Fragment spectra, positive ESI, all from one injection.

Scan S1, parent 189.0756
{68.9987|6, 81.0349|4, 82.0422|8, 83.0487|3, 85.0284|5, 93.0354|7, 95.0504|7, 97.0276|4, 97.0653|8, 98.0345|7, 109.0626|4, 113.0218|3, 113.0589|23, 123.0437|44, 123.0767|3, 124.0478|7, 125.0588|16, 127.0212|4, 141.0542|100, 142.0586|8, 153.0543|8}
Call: C8H13O5+; most likely C8H12O5 as [M+H]+. No structure assigned. (p = 0.98). Observed at 27 s.
Fragment ions: 153.0543 C8H9O3+ (2 H2O lost); 141.0542 C7H9O3+ (CH4O2 lost); 125.0588 C7H9O2+ (CH2O2 + H2O lost); 123.0437 C7H7O2+ (CH6O3 lost); 113.0589 C6H9O2+ (C2H4O3 lost); 97.0653 C6H9O+ (C2H4O4 lost); 97.0276 C5H5O2+ (C3H8O3 lost); 85.0284 C4H5O2+ (C4H8O3 lost)

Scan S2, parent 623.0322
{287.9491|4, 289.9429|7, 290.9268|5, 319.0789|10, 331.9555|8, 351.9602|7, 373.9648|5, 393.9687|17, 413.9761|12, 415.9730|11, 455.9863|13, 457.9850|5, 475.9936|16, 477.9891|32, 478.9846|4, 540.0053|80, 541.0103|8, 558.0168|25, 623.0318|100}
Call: Unknown. Observed at 165 s.

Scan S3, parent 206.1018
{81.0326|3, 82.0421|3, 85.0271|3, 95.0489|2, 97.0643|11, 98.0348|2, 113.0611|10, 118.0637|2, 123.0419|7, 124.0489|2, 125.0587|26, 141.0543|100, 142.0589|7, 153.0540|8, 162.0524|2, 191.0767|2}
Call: C8H16NO5+; most likely C8H12O5 as [M+NH4]+. No structure assigned. (p = 0.95). Observed at 39 s.
Fragment ions: 153.0540 C8H9O3+ (2 H2O + NH3 lost); 141.0543 C7H9O3+ (CH7NO2 lost); 125.0587 C7H9O2+ (CH7NO3 lost); 97.0643 C6H9O+ (C2H7NO4 lost)

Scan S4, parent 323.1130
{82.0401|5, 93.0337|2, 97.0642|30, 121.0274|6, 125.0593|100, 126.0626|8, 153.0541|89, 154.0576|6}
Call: No confident match or formula. Observed at 147 s.

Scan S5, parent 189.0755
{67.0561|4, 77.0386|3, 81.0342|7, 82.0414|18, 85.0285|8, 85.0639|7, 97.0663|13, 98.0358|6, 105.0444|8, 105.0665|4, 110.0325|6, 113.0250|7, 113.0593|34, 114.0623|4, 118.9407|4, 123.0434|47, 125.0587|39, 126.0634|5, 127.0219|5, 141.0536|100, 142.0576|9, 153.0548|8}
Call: C8H13O5+; most likely C8H12O5 as [M+H]+. No structure assigned. (p = 0.98). Observed at 31 s.
Fragment ions: 153.0548 C8H9O3+ (2 H2O lost); 141.0536 C7H9O3+ (CH4O2 lost); 125.0587 C7H9O2+ (CH2O2 + H2O lost); 123.0434 C7H7O2+ (CH6O3 lost); 113.0593 C6H9O2+ (C2H4O3 lost); 85.0639 C5H9O+ (C3H4O4 lost); 85.0285 C4H5O2+ (C4H8O3 lost); 81.0342 C5H5O+ (C3H8O4 lost)

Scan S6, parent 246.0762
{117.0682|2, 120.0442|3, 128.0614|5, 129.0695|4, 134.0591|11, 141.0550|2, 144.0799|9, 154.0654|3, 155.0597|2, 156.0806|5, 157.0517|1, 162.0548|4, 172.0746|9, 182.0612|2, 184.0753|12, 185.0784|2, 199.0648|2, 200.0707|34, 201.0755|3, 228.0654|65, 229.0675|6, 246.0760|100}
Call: C13H12NO4+; most likely C13H11NO4 as [M+H]+. No structure assigned. (p = 0.99). Observed at 170 s.
Fragment ions: 246.0760 C13H12NO4+ (precursor); 228.0654 C13H10NO3+ (H2O lost); 200.0707 C12H10NO2+ (CH2O2 lost); 184.0753 C12H10NO+ (CH2O3 lost); 172.0746 C11H10NO+ (C2H2O3 lost); 162.0548 C9H8NO2+ (C4H4O2 lost); 156.0806 C11H10N+ (C2H2O4 lost); 154.0654 C11H8N+ (C2H4O4 lost); 144.0799 C10H10N+ (C3H2O4 lost); 134.0591 C8H8NO+ (C5H4O3 lost); 129.0695 C10H9+ (C3H3NO4 lost)

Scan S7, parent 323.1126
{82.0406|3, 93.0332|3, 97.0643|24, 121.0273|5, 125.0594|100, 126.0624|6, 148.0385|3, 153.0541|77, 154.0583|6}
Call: Unknown. Observed at 149 s.

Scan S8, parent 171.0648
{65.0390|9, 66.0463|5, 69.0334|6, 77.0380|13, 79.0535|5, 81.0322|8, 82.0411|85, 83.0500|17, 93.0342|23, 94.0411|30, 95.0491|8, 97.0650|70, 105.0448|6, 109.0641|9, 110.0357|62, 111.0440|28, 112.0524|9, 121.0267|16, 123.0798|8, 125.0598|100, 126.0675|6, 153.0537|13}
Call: C8H11O4+; most likely C8H10O4 as [M+H]+. No structure assigned. (p = 0.99). Observed at 130 s.
Fragment ions: 153.0537 C8H9O3+ (H2O lost); 125.0598 C7H9O2+ (CH2O2 lost); 111.0440 C6H7O2+ (C2H4O2 lost); 110.0357 C6H6O2+•; 109.0641 C7H9O+ (CH2O3 lost); 97.0650 C6H9O+ (C2H2O3 lost); 95.0491 C6H7O+ (C2H4O3 lost); 94.0411 C6H6O+•; 93.0342 C6H5O+ (C2H6O3 lost); 79.0535 C6H7+ (C2H4O4 lost); 77.0380 C6H5+ (C2H6O4 lost); 69.0334 C4H5O+ (C4H6O3 lost); 65.0390 C5H5+ (C3H6O4 lost)
Structure candidates for C8H10O4 [M+H]+, most likely first: Penicillic acid, C=C(C)C(=O)C(=CC(=O)O)OC, p=47%; 5-hydroxy-4-methoxy-5-prop-1-en-2-ylfuran-2-one, C=C(C)C1(O)OC(=O)C=C1OC, p=8%; Aspersclerotiorone G, C=C(OC)C1(O)OC(=O)C=C1C, p=6%; 3-methoxy-6,6-dimethylpyran-2,5-dione, COC1=CC(=O)C(C)(C)OC1=O, p=5%; other, p=34%

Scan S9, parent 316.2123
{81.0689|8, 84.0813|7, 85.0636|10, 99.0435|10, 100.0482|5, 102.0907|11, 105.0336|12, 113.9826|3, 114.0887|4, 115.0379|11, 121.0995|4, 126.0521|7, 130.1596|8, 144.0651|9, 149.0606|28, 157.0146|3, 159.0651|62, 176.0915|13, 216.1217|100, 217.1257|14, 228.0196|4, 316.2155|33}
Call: C16H30NO5+; most likely C16H29NO5 as [M+H]+. No structure assigned. (p = 0.95). Observed at 93 s.
Fragment ions: 216.1217 C10H18NO4+ (C6H12O lost); 176.0915 C7H14NO4+ (C9H16O lost); 159.0651 C7H11O4+ (C9H19NO lost); 144.0651 C6H10NO3+ (C10H20O2 lost); 130.1596 C8H20N+ (C8H10O5 lost); 115.0379 C5H7O3+; 105.0336 C7H5O+; 102.0907 C5H12NO+; 99.0435 C5H7O2+; 85.0636 C5H9O+; 84.0813 C5H10N+; 81.0689 C6H9+
Structure candidates for C16H29NO5 [M+H]+, most likely first: COC(=O)CCC(=O)OCCN1C(C)(C)CC(O)CC1(C)C, p=62%; C=C(CC(=O)OC)OOCCN1C(C)(C)CC(O)CC1(C)C, p=6%; COC(=O)CCC(=O)OCCN1C(C)(C)CCC(O)C1(C)C, p=3%; other, p=29%

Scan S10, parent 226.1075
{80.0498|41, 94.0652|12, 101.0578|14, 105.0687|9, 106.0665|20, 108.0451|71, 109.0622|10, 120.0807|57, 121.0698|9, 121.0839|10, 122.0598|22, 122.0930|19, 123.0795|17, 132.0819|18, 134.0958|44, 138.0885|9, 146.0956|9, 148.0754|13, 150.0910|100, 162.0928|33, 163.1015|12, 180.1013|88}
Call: C11H16NO4+; most likely C11H15NO4 as [M+H]+. No structure assigned. (p = 0.97). Observed at 154 s.
Fragment ions: 180.1013 C10H14NO2+ (CH2O2 lost); 150.0910 C9H12NO+ (C2H4O3 lost); 148.0754 C9H10NO+ (C2H6O3 lost); 146.0956 C10H12N+ (CH4O4 lost); 134.0958 C9H12N+ (C2H4O4 lost); 122.0598 C7H8NO+ (C4H8O3 lost); 120.0807 C8H10N+ (C3H6O4 lost); 108.0451 C6H6NO+ (C5H10O3 lost); 105.0687 C8H9+ (C3H7NO4 lost); 94.0652 C6H8N+ (C5H8O4 lost); 80.0498 C5H6N+ (C6H10O4 lost)

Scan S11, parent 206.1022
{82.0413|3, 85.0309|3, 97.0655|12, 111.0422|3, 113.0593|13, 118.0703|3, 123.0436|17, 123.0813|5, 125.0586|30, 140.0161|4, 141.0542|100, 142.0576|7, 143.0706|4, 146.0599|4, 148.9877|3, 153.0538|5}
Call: C8H16NO5+; most likely C8H12O5 as [M+NH4]+. No structure assigned. (p = 0.95). Observed at 41 s.
Fragment ions: 153.0538 C8H9O3+ (2 H2O + NH3 lost); 141.0542 C7H9O3+ (CH7NO2 lost); 125.0586 C7H9O2+ (CH7NO3 lost); 123.0436 C7H7O2+ (CH9NO3 lost); 113.0593 C6H9O2+ (C2H7NO3 lost); 97.0655 C6H9O+ (C2H7NO4 lost)

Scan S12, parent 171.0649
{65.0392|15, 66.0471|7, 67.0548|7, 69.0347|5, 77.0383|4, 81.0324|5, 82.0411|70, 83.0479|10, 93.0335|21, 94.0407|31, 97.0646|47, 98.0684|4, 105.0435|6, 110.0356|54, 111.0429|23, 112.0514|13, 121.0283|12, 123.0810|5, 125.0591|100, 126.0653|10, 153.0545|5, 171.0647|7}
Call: C8H11O4+; most likely C8H10O4 as [M+H]+. No structure assigned. (p = 0.99). Observed at 132 s.
Fragment ions: 171.0647 C8H11O4+ (precursor); 153.0545 C8H9O3+ (H2O lost); 125.0591 C7H9O2+ (CH2O2 lost); 121.0283 C7H5O2+ (CH6O2 lost); 111.0429 C6H7O2+ (C2H4O2 lost); 110.0356 C6H6O2+•; 97.0646 C6H9O+ (C2H2O3 lost); 94.0407 C6H6O+•; 93.0335 C6H5O+ (C2H6O3 lost); 81.0324 C5H5O+ (C3H6O3 lost); 77.0383 C6H5+ (C2H6O4 lost); 67.0548 C5H7+ (C3H4O4 lost); 65.0392 C5H5+ (C3H6O4 lost)
Structure candidates for C8H10O4 [M+H]+, most likely first: Penicillic acid, C=C(C)C(=O)C(=CC(=O)O)OC, p=47%; 5-hydroxy-4-methoxy-5-prop-1-en-2-ylfuran-2-one, C=C(C)C1(O)OC(=O)C=C1OC, p=8%; Aspersclerotiorone G, C=C(OC)C1(O)OC(=O)C=C1C, p=6%; 3-methoxy-6,6-dimethylpyran-2,5-dione, COC1=CC(=O)C(C)(C)OC1=O, p=5%; other, p=34%

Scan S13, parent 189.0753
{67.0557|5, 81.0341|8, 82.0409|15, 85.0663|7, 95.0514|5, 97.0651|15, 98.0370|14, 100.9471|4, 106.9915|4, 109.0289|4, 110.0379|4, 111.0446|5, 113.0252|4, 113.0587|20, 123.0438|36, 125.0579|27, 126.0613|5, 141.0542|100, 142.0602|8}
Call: C8H13O5+; most likely C8H12O5 as [M+H]+. No structure assigned. (p = 0.98). Observed at 21 s.
Fragment ions: 141.0542 C7H9O3+ (CH4O2 lost); 123.0438 C7H7O2+ (CH6O3 lost); 113.0587 C6H9O2+ (C2H4O3 lost); 111.0446 C6H7O2+ (C2H6O3 lost); 109.0289 C6H5O2+ (C2H8O3 lost); 97.0651 C6H9O+ (C2H4O4 lost); 81.0341 C5H5O+ (C3H8O4 lost)

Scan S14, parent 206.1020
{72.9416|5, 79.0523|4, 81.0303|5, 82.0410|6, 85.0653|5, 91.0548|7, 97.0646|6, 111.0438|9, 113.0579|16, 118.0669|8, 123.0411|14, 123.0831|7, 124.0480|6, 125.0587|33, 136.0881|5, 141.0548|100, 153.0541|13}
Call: C8H16NO5+; most likely C8H12O5 as [M+NH4]+. No structure assigned. (p = 0.94). Observed at 33 s.
Fragment ions: 153.0541 C8H9O3+ (2 H2O + NH3 lost); 141.0548 C7H9O3+ (CH7NO2 lost); 125.0587 C7H9O2+ (CH7NO3 lost); 111.0438 C6H7O2+ (C2H9NO3 lost); 97.0646 C6H9O+ (C2H7NO4 lost); 91.0548 C7H7+ (CH9NO5 lost); 85.0653 C5H9O+ (C3H7NO4 lost)

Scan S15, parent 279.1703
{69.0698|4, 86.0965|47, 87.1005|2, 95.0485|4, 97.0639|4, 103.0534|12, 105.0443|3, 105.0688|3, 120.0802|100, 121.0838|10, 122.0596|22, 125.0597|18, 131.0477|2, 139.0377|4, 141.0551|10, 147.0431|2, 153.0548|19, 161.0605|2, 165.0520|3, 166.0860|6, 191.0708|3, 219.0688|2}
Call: C15H22N2O3, [M+H]+: H-Leu-Phe-OH or an isomer (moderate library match). CC(C)CC(N)C(=O)NC(Cc1ccccc1)C(=O)O The isomer Phenylalanylisoleucine (CCC(C)C(NC(=O)C(N)Cc1ccccc1)C(=O)O) fits about as well. (Carboxylic acids and derivatives). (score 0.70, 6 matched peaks). Observed at 157 s.
Fragment ions: 166.0860 C9H12NO2+ (C6H11NO lost); 120.0802 C8H10N+ (C7H13NO3 lost); 103.0534 C8H7+ (C7H16N2O3 lost); 86.0965 C5H12N+ (C10H11NO3 lost); 69.0698 C5H9+

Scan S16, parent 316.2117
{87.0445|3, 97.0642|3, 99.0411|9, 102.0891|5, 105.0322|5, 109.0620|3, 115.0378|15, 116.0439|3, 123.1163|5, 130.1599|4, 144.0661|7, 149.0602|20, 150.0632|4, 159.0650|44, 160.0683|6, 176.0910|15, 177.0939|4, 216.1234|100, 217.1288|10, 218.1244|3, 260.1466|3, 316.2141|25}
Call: C16H30NO5+; most likely C16H29NO5 as [M+H]+. No structure assigned. (p = 0.95). Observed at 95 s.
Fragment ions: 316.2141 C16H30NO5+ (precursor); 216.1234 C10H18NO4+ (C6H12O lost); 176.0910 C7H14NO4+ (C9H16O lost); 159.0650 C7H11O4+ (C9H19NO lost); 149.0602 C9H9O2+ (C7H21NO3 lost); 144.0661 C6H10NO3+ (C10H20O2 lost); 123.1163 C9H15+ (C7H15NO5 lost); 115.0378 C5H7O3+
Structure candidates for C16H29NO5 [M+H]+, most likely first: COC(=O)CCC(=O)OCCN1C(C)(C)CC(O)CC1(C)C, p=62%; C=C(CC(=O)OC)OOCCN1C(C)(C)CC(O)CC1(C)C, p=6%; COC(=O)CCC(=O)OCCN1C(C)(C)CCC(O)C1(C)C, p=3%; other, p=29%

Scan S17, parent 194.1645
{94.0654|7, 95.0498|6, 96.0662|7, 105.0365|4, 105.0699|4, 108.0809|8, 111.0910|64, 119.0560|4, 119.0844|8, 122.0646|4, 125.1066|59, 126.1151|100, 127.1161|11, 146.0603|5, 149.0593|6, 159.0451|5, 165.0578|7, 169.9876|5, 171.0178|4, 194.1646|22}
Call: Ion formula C11H20N3+; adduct and structure open. (p = 0.99). Observed at 83 s.
Fragment ions: 194.1646 C11H20N3+ (precursor); 125.1066 C7H13N2+ (C4H7N lost); 119.0844 C9H11+ (C2H9N3 lost); 111.0910 C6H11N2+ (C5H9N lost); 108.0809 C7H10N+ (C4H10N2 lost); 105.0699 C8H9+ (C3H11N3 lost); 94.0654 C6H8N+ (C5H12N2 lost)

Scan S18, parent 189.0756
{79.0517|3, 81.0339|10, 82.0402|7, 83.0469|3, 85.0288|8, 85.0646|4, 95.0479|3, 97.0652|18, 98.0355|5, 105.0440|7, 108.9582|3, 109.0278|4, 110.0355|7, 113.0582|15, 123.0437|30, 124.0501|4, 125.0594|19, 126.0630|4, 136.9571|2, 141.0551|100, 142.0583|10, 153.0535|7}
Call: C8H13O5+; most likely C8H12O5 as [M+H]+. No structure assigned. (p = 0.99). Observed at 29 s.
Fragment ions: 153.0535 C8H9O3+ (2 H2O lost); 141.0551 C7H9O3+ (CH4O2 lost); 125.0594 C7H9O2+ (CH2O2 + H2O lost); 123.0437 C7H7O2+ (CH6O3 lost); 109.0278 C6H5O2+ (C2H8O3 lost); 97.0652 C6H9O+ (C2H4O4 lost); 85.0288 C4H5O2+ (C4H8O3 lost); 81.0339 C5H5O+ (C3H8O4 lost)

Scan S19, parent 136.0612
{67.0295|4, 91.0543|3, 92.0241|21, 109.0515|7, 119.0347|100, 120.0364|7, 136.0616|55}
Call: Ion formula C5H6N5+; adduct and structure open. (p = 1.00). Observed at 17 s.
Fragment ions: 136.0616 C5H6N5+ (precursor); 119.0347 C5H3N4+ (NH3 lost); 109.0515 C4H5N4+ (HCN lost); 92.0241 C4H2N3+ (CH4N2 lost)

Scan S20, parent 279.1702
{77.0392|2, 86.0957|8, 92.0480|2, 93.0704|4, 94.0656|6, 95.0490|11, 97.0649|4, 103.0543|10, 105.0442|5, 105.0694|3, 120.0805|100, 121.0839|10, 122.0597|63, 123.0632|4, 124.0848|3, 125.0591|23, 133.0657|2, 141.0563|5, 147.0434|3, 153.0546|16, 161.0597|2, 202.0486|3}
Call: C15H23N2O3+; most likely C15H22N2O3 as [M+H]+. No structure assigned. Class: Carboxylic acids and derivatives. (p = 0.99). Observed at 155 s.
Fragment ions: 153.0546 C8H9O3+ (C7H14N2 lost); 125.0591 C7H9O2+ (C8H14N2O lost); 122.0597 C7H8NO+ (C8H15NO2 lost); 120.0805 C8H10N+ (C7H13NO3 lost); 105.0442 C6H5N2+ (C9H18O3 lost); 103.0543 C8H7+ (C7H16N2O3 lost); 95.0490 C6H7O+ (C9H16N2O2 lost); 94.0656 C6H8N+ (C9H15NO3 lost); 86.0957 C5H12N+ (C10H11NO3 lost)
Structure candidates for C15H22N2O3 [M+H]+, most likely first: Phenylalanylisoleucine, CCC(C)C(NC(=O)C(N)Cc1ccccc1)C(=O)O, p=6%; H-Phe-Leu-OH, CC(C)CC(NC(=O)C(N)Cc1ccccc1)C(=O)O, p=4%; other, p=90%

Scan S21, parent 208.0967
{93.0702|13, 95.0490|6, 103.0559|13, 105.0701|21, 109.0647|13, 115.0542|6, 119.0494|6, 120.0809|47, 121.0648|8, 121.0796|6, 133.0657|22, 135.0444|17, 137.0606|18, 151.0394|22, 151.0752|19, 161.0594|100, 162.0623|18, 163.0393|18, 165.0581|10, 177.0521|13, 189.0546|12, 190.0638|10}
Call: Ion formula C11H14NO3+; adduct and structure open. (p = 0.95). Observed at 161 s.
Fragment ions: 163.0393 C9H7O3+ (C2H7N lost); 161.0594 C10H9O2+ (CH5NO lost); 151.0752 C9H11O2+ (C2H3NO lost); 151.0394 C8H7O3+ (C3H7N lost); 135.0444 C8H7O2+ (C3H7NO lost); 121.0648 C8H9O+ (C3H5NO2 lost); 120.0809 C8H10N+ (C3H4O3 lost); 119.0494 C8H7O+ (C3H7NO2 lost); 115.0542 C9H7+ (C2H7NO3 lost); 109.0647 C7H9O+ (C4H5NO2 lost); 105.0701 C8H9+ (C3H5NO3 lost); 95.0490 C6H7O+ (C5H7NO2 lost); 93.0702 C7H9+ (C4H5NO3 lost)

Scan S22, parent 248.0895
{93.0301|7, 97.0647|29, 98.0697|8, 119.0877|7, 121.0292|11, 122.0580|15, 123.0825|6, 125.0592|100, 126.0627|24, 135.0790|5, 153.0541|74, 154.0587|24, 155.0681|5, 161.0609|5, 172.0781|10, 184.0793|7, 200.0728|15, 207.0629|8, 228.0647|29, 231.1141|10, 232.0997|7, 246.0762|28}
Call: C11H15NNaO4+; most likely C11H15NO4 as [M+Na]+. No structure assigned. This ion alone may not settle the call. (p = 0.92). Observed at 159 s.
Fragment ions: 207.0629 C9H12NaO4+ (C2H3N lost); 155.0681 C6H12NaO3+ (C5H3NO lost); 153.0541 C8H9O3+ (C3H6NNaO lost); 125.0592 C7H9O2+ (C4H6NNaO2 lost); 122.0580 C5H9NNaO+ (C6H6O3 lost); 97.0647 C6H9O+ (C5H6NNaO3 lost); 93.0301 C4H6NaO+ (C7H9NO3 lost)

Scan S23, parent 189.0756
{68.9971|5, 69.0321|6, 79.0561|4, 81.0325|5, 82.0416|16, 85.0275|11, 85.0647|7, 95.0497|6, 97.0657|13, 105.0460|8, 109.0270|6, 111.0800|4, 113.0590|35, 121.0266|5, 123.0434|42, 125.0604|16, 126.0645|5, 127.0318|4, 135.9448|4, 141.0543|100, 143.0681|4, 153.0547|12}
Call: C8H13O5+; most likely C8H12O5 as [M+H]+. No structure assigned. (p = 0.98). Observed at 26 s.
Fragment ions: 153.0547 C8H9O3+ (2 H2O lost); 141.0543 C7H9O3+ (CH4O2 lost); 125.0604 C7H9O2+ (CH2O2 + H2O lost); 123.0434 C7H7O2+ (CH6O3 lost); 113.0590 C6H9O2+ (C2H4O3 lost); 95.0497 C6H7O+ (C2H6O4 lost); 85.0647 C5H9O+ (C3H4O4 lost); 85.0275 C4H5O2+ (C4H8O3 lost); 81.0325 C5H5O+ (C3H8O4 lost); 68.9971 C3HO2+ (C5H12O3 lost)

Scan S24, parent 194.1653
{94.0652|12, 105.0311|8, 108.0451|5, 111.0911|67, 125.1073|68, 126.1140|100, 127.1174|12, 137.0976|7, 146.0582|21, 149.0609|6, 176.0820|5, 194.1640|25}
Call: Ion formula C11H20N3+; adduct and structure open. (p = 0.99). Observed at 89 s.
Fragment ions: 194.1640 C11H20N3+ (precursor); 125.1073 C7H13N2+ (C4H7N lost); 111.0911 C6H11N2+ (C5H9N lost); 94.0652 C6H8N+ (C5H12N2 lost)

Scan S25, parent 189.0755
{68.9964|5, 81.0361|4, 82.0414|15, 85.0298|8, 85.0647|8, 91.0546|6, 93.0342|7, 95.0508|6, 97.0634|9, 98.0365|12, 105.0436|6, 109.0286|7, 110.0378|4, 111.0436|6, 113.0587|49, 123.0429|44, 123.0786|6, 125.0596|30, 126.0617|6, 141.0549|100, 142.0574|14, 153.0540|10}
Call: C8H13O5+; most likely C8H12O5 as [M+H]+. No structure assigned. (p = 0.99). Observed at 24 s.
Fragment ions: 153.0540 C8H9O3+ (2 H2O lost); 141.0549 C7H9O3+ (CH4O2 lost); 125.0596 C7H9O2+ (CH2O2 + H2O lost); 123.0429 C7H7O2+ (CH6O3 lost); 113.0587 C6H9O2+ (C2H4O3 lost); 111.0436 C6H7O2+ (C2H6O3 lost); 109.0286 C6H5O2+ (C2H8O3 lost); 93.0342 C6H5O+ (C2H8O4 lost); 91.0546 C7H7+ (CH6O5 lost); 85.0647 C5H9O+ (C3H4O4 lost); 68.9964 C3HO2+ (C5H12O3 lost)

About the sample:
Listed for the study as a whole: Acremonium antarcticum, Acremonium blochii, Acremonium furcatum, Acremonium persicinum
Acquired on: impact HD
Preparation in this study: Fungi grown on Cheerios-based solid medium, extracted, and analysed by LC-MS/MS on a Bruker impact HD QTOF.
Material: fungal culture extract
Medium: Cheerios-based medium
Dataset: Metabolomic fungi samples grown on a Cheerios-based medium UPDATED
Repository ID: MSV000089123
